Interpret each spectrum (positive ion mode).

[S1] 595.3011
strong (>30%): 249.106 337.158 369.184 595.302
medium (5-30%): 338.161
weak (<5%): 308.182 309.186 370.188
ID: Unassigned. Retention 4.2 min.

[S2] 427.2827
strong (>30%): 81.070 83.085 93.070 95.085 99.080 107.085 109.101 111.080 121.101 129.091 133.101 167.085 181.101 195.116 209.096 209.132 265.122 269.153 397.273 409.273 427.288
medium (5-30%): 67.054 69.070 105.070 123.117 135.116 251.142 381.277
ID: Unassigned. Retention 4.2 min.

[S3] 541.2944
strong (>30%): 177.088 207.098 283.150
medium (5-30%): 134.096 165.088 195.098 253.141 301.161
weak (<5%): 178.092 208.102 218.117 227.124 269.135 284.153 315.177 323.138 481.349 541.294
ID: Unassigned. Retention 4.2 min.

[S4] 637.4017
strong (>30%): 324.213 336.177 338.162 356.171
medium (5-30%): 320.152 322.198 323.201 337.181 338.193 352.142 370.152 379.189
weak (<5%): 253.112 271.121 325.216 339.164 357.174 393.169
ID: No confident match or formula. Retention 4.2 min.

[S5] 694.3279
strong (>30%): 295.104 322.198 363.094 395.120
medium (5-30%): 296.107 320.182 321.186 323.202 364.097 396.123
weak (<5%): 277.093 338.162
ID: No confident match or formula. Retention 4.3 min.

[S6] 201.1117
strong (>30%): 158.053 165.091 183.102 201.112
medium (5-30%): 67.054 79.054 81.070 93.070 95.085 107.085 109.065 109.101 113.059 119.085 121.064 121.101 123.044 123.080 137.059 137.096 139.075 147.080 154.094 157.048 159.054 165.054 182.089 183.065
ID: C10H17O4+; most likely C10H16O4 as [M+H]+. No structure assigned. Estimated probability 0.93. Retention 4.3 min.
Peak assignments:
m/z 67.054 C5H7+
m/z 79.054 C6H7+
m/z 81.070 C6H9+
m/z 93.070 C7H9+
m/z 95.085 C7H11+
m/z 107.085 C8H11+ loss of C2H6O4
m/z 109.065 C7H9O+ loss of C3H8O3
m/z 109.101 C8H13+ loss of C2H4O4
m/z 113.059 C6H9O2+ loss of C4H8O2
m/z 119.085 C9H11+ loss of CH6O4
m/z 121.064 C8H9O+ loss of C2H8O3
m/z 123.044 C7H7O2+ loss of C3H10O2
m/z 123.080 C8H11O+ loss of C2H6O3
m/z 137.059 C8H9O2+ loss of C2H8O2
m/z 137.096 C9H13O+ loss of CH2O2 + H2O
m/z 139.075 C8H11O2+ loss of C2H6O2
m/z 147.080 C10H11O+ loss of 3 H2O
m/z 157.048 C7H9O4+ loss of C3H8
m/z 165.091 C10H13O2+ loss of 2 H2O
m/z 183.102 C10H15O3+ loss of H2O
m/z 201.112 C10H17O4+ precursor

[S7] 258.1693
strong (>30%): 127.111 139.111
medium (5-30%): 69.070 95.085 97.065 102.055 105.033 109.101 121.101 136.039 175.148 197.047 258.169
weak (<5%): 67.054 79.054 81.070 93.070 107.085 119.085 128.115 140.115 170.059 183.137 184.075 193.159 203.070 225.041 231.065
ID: The ion is C13H24NO4+. Estimated probability 0.95. Retention 4.3 min.
Peak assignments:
m/z 69.070 C5H9+
m/z 95.085 C7H11+
m/z 97.065 C6H9O+
m/z 102.055 C4H8NO2+
m/z 105.033 C7H5O+
m/z 109.101 C8H13+
m/z 127.111 C8H15O+
m/z 136.039 C7H6NO2+
m/z 139.111 C9H15O+
m/z 183.137 C11H19O2+ loss of C2H5NO2
m/z 258.169 C13H24NO4+ precursor

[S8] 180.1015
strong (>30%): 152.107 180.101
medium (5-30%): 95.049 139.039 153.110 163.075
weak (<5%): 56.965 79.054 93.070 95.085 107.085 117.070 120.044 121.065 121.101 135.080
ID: C10H14NO2+; most likely C10H13NO2 as [M+H]+. No structure assigned. Estimated probability 0.92. Retention 4.3 min.
Peak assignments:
m/z 95.049 C6H7O+ loss of C4H7NO
m/z 107.085 C8H11+ loss of C2H3NO2
m/z 121.065 C8H9O+ loss of C2H5NO
m/z 152.107 C9H14NO+ loss of CO
m/z 163.075 C10H11O2+ loss of NH3
m/z 180.101 C10H14NO2+ precursor
Candidates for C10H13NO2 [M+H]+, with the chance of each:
49% fusaric acid, CCCCc1ccc(C(=O)O)nc1
51% not listed

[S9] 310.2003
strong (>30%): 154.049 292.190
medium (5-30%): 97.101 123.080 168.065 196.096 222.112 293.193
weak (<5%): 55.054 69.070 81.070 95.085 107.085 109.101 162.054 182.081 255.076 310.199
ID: C17H28NO4+; most likely C17H27NO4 as [M+H]+. No structure assigned. Estimated probability 0.98. Retention 4.3 min.
Peak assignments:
m/z 97.101 C7H13+
m/z 123.080 C8H11O+
m/z 154.049 C7H8NO3+
m/z 168.065 C8H10NO3+
m/z 196.096 C10H14NO3+
m/z 222.112 C12H16NO3+ loss of C5H12O
m/z 292.190 C17H26NO3+ loss of H2O
m/z 310.199 C17H28NO4+ precursor
Candidates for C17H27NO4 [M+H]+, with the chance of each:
49% COn1ccc(O)c(C2C(C)CC(C)CC(C)(O)C2C)c1=O
3% CCC1C(c2c(O)ccn(O)c2=O)C(C)CC(C)CC1(C)O (in silico)
48% not listed

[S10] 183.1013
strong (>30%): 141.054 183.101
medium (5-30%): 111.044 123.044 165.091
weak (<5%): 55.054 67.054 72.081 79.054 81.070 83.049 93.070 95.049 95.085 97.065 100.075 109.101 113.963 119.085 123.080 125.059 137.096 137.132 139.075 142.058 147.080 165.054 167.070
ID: The ion is C10H15O3+. Estimated probability 1.00. Retention 4.4 min.
Peak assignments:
m/z 55.054 C4H7+
m/z 67.054 C5H7+
m/z 81.070 C6H9+
m/z 93.070 C7H9+ loss of C3H6O3
m/z 95.049 C6H7O+ loss of C4H8O2
m/z 95.085 C7H11+ loss of C3H4O3
m/z 109.101 C8H13+ loss of C2H2O3
m/z 111.044 C6H7O2+ loss of C4H8O
m/z 119.085 C9H11+ loss of CH2O2 + H2O
m/z 123.044 C7H7O2+ loss of C3H8O
m/z 123.080 C8H11O+ loss of C2H4O2
m/z 125.059 C7H9O2+ loss of C3H6O
m/z 137.096 C9H13O+ loss of CH2O2
m/z 139.075 C8H11O2+ loss of C2H4O
m/z 141.054 C7H9O3+ loss of C3H6
m/z 147.080 C10H11O+ loss of 2 H2O
m/z 165.091 C10H13O2+ loss of H2O
m/z 167.070 C9H11O3+ loss of CH4
m/z 183.101 C10H15O3+ precursor

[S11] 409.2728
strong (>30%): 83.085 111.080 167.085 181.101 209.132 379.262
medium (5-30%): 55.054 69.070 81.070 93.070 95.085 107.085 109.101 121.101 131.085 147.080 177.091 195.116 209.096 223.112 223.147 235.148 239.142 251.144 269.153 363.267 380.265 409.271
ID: The ion is C27H37O3+. Estimated probability 0.99. Retention 4.4 min.
Peak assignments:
m/z 55.054 C4H7+
m/z 69.070 C5H9+
m/z 81.070 C6H9+
m/z 83.085 C6H11+
m/z 93.070 C7H9+
m/z 95.085 C7H11+
m/z 107.085 C8H11+
m/z 109.101 C8H13+
m/z 111.080 C7H11O+
m/z 131.085 C10H11+
m/z 147.080 C10H11O+
m/z 167.085 C13H11+
m/z 177.091 C11H13O2+
m/z 181.101 C14H13+
m/z 195.116 C15H15+
m/z 209.096 C15H13O+
m/z 209.132 C16H17+
m/z 223.112 C16H15O+
m/z 223.147 C17H19+
m/z 235.148 C18H19+
m/z 239.142 C17H19O+
m/z 269.153 C18H21O2+
m/z 363.267 C26H35O+ loss of CH2O2
m/z 379.262 C26H35O2+ loss of CH2O
m/z 409.271 C27H37O3+ precursor

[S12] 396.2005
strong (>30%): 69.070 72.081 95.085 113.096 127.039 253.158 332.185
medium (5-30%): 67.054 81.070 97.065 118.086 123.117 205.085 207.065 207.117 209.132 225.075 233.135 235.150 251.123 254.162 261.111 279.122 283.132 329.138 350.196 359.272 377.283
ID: The ion is C20H30NO7+. Estimated probability 0.99. Retention 4.4 min.
Peak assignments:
m/z 67.054 C5H7+
m/z 69.070 C5H9+
m/z 72.081 C4H10N+
m/z 81.070 C6H9+
m/z 95.085 C7H11+
m/z 97.065 C6H9O+
m/z 113.096 C7H13O+
m/z 118.086 C5H12NO2+
m/z 127.039 C6H7O3+
m/z 205.085 C12H13O3+
m/z 207.065 C11H11O4+
m/z 207.117 C16H15+
m/z 209.132 C16H17+
m/z 225.075 C11H13O5+
m/z 253.158 C18H21O+
m/z 261.111 C15H17O4+
m/z 279.122 C15H19O5+
m/z 283.132 C18H19O3+
m/z 329.138 C19H21O5+ loss of CH9NO2
m/z 332.185 C19H26NO4+ loss of CH2O2 + H2O
m/z 350.196 C19H28NO5+ loss of CH2O2

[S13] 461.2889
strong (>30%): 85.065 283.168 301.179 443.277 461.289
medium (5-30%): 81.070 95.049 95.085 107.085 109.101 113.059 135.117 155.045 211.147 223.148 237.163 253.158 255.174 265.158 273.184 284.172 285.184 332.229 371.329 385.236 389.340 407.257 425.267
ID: The ion is C27H41O6+. Estimated probability 1.00. Retention 4.4 min.
Peak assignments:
m/z 81.070 C6H9+
m/z 85.065 C5H9O+
m/z 95.049 C6H7O+
m/z 95.085 C7H11+
m/z 107.085 C8H11+
m/z 109.101 C8H13+
m/z 113.059 C6H9O2+
m/z 135.117 C10H15+
m/z 211.147 C16H19+
m/z 223.148 C17H19+
m/z 237.163 C18H21+
m/z 253.158 C18H21O+
m/z 255.174 C18H23O+
m/z 273.184 C18H25O2+
m/z 283.168 C19H23O2+
m/z 285.184 C19H25O2+
m/z 301.179 C19H25O3+
m/z 385.236 C24H33O4+ loss of C3H8O2
m/z 407.257 C27H35O3+ loss of 3 H2O
m/z 425.267 C27H37O4+ loss of 2 H2O
m/z 443.277 C27H39O5+ loss of H2O
m/z 461.289 C27H41O6+ precursor

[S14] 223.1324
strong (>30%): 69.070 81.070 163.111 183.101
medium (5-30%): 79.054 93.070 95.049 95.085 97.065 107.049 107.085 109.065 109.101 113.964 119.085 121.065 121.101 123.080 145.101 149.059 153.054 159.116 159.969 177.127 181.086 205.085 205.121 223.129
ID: The ion is C13H19O3+. Estimated probability 1.00. Retention 4.4 min.
Peak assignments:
m/z 69.070 C5H9+
m/z 79.054 C6H7+
m/z 81.070 C6H9+
m/z 93.070 C7H9+
m/z 95.049 C6H7O+
m/z 95.085 C7H11+
m/z 97.065 C6H9O+
m/z 107.049 C7H7O+
m/z 107.085 C8H11+
m/z 109.065 C7H9O+
m/z 109.101 C8H13+
m/z 119.085 C9H11+
m/z 121.065 C8H9O+
m/z 123.080 C8H11O+
m/z 145.101 C11H13+ loss of C2H6O3
m/z 149.059 C9H9O2+ loss of C4H10O
m/z 153.054 C8H9O3+ loss of C5H10
m/z 159.116 C12H15+ loss of CH2O2 + H2O
m/z 163.111 C11H15O+ loss of C2H4O2
m/z 177.127 C12H17O+ loss of CH2O2
m/z 181.086 C10H13O3+ loss of C3H6
m/z 183.101 C10H15O3+ loss of C3H4
m/z 205.121 C13H17O2+ loss of H2O

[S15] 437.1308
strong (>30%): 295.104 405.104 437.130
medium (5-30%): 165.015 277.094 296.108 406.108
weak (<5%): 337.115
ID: C21H22N2NaO7+; most likely C21H22N2O7 as [M+Na]+. No structure assigned. Estimated probability 0.93. Retention 4.5 min.
Peak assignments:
m/z 165.015 C6H6NaO4+
m/z 277.094 C15H14N2NaO2+
m/z 295.104 C15H16N2NaO3+
m/z 405.104 C20H18N2NaO6+ loss of CH4O
m/z 437.130 C21H22N2NaO7+ precursor

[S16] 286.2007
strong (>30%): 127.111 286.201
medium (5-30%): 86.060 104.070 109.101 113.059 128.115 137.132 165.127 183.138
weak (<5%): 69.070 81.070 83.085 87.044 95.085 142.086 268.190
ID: The ion is C15H28NO4+. Estimated probability 0.99. Retention 4.5 min.
Peak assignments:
m/z 86.060 C4H8NO+
m/z 104.070 C4H10NO2+
m/z 109.101 C8H13+
m/z 113.059 C6H9O2+
m/z 127.111 C8H15O+
m/z 137.132 C10H17+
m/z 165.127 C11H17O+
m/z 183.138 C11H19O2+
m/z 286.201 C15H28NO4+ precursor

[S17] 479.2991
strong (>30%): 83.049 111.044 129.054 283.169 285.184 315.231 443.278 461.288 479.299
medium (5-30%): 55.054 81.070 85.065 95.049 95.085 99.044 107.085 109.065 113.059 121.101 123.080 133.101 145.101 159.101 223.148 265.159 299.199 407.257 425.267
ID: The ion is C27H43O7+. Estimated probability 1.00. Retention 4.5 min.
Peak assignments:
m/z 55.054 C4H7+
m/z 81.070 C6H9+
m/z 83.049 C5H7O+
m/z 85.065 C5H9O+
m/z 95.049 C6H7O+
m/z 95.085 C7H11+
m/z 99.044 C5H7O2+
m/z 107.085 C8H11+
m/z 109.065 C7H9O+
m/z 111.044 C6H7O2+
m/z 113.059 C6H9O2+
m/z 123.080 C8H11O+
m/z 129.054 C6H9O3+
m/z 133.101 C10H13+
m/z 145.101 C11H13+
m/z 159.101 C8H15O3+
m/z 223.148 C17H19+
m/z 285.184 C19H25O2+
m/z 299.199 C20H27O2+
m/z 315.231 C21H31O2+
m/z 407.257 C27H35O3+ loss of H8O4
m/z 425.267 C27H37O4+ loss of 3 H2O
m/z 443.278 C27H39O5+ loss of 2 H2O
m/z 461.288 C27H41O6+ loss of H2O
m/z 479.299 C27H43O7+ precursor

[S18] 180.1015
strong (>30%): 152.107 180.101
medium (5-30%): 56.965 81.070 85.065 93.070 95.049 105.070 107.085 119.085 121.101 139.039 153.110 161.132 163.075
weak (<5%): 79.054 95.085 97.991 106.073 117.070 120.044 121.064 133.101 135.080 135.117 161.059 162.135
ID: C10H14NO2+; most likely C10H13NO2 as [M+H]+. No structure assigned. Estimated probability 0.91. Retention 4.5 min.
Peak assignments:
m/z 81.070 C6H9+ loss of C4H5NO2
m/z 85.065 C5H9O+ loss of C5H5NO
m/z 93.070 C7H9+ loss of C3H5NO2
m/z 95.049 C6H7O+ loss of C4H7NO
m/z 105.070 C8H9+ loss of C2H5NO2
m/z 107.085 C8H11+ loss of C2H3NO2
m/z 119.085 C9H11+ loss of CH3NO2
m/z 120.044 C7H6NO+ loss of C3H8O
m/z 121.064 C8H9O+ loss of C2H5NO
m/z 135.080 C9H11O+ loss of CH3NO
m/z 152.107 C9H14NO+ loss of CO
m/z 163.075 C10H11O2+ loss of NH3
m/z 180.101 C10H14NO2+ precursor
Candidates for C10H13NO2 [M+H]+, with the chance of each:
48% fusaric acid, CCCCc1ccc(C(=O)O)nc1
52% not listed

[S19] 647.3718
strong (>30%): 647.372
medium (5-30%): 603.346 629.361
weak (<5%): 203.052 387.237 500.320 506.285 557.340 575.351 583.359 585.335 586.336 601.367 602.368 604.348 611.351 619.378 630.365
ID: C30H52N6NaO8+; most likely C30H52N6O8 as [M+Na]+. No structure assigned. Estimated probability 0.98. Retention 4.6 min.
Peak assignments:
m/z 557.340 C27H46N6NaO5+ loss of C3H6O3
m/z 575.351 C27H48N6NaO6+ loss of C3H4O2
m/z 585.335 C28H46N6NaO6+ loss of C2H6O2
m/z 601.367 C29H50N6NaO6+ loss of CH2O2
m/z 603.346 C28H48N6NaO7+ loss of C2H4O
m/z 619.378 C29H52N6NaO7+ loss of CO
m/z 629.361 C30H50N6NaO7+ loss of H2O
m/z 647.372 C30H52N6NaO8+ precursor

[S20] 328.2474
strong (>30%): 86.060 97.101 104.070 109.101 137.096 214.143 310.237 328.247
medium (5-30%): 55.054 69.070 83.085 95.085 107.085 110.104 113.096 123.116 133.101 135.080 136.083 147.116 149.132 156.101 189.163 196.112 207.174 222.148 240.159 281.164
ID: C18H34NO4+; most likely C18H33NO4 as [M+H]+. No structure assigned. Estimated probability 0.81. Retention 4.6 min.
Peak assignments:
m/z 55.054 C4H7+
m/z 69.070 C5H9+
m/z 83.085 C6H11+
m/z 86.060 C4H8NO+
m/z 95.085 C7H11+
m/z 97.101 C7H13+
m/z 104.070 C4H10NO2+
m/z 107.085 C8H11+
m/z 109.101 C8H13+
m/z 113.096 C7H13O+
m/z 133.101 C10H13+
m/z 135.080 C9H11O+
m/z 137.096 C9H13O+
m/z 147.116 C11H15+
m/z 149.132 C11H17+
m/z 156.101 C8H14NO2+
m/z 207.174 C14H23O+
m/z 214.143 C11H20NO3+
m/z 240.159 C13H22NO3+ loss of C5H12O
m/z 310.237 C18H32NO3+ loss of H2O
m/z 328.247 C18H34NO4+ precursor

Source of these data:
Source: Alternaria
Acquired on: Q Exactive
Study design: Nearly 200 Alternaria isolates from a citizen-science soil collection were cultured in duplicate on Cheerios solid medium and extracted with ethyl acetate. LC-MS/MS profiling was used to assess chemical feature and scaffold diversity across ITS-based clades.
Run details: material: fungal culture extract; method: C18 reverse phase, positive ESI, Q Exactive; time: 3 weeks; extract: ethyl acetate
Title: Chemical and Genetic Fungal Diversity
Tags: LCMS, ALTERNARIA
